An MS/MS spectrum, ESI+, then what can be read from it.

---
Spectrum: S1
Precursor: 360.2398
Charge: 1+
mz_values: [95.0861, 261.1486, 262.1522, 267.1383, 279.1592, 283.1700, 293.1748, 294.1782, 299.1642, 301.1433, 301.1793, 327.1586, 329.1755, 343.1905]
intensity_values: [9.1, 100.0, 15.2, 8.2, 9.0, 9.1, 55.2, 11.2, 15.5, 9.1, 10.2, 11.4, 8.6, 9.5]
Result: Ion C18H34NO6+, likely [M+NH4]+ of C18H30O6; structure open. (p = 0.99). Eluted at 9.2 min.

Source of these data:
Listed for the study as a whole: Synechococcus, environmental samples
MS platform: Q Exactive HF-X
Preparation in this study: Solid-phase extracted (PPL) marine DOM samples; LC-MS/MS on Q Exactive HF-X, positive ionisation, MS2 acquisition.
Method: positive mode, MS2, Q Exactive HF-X
Dataset: DOM Interlab-LCMS 2021 - lab 18
MassIVE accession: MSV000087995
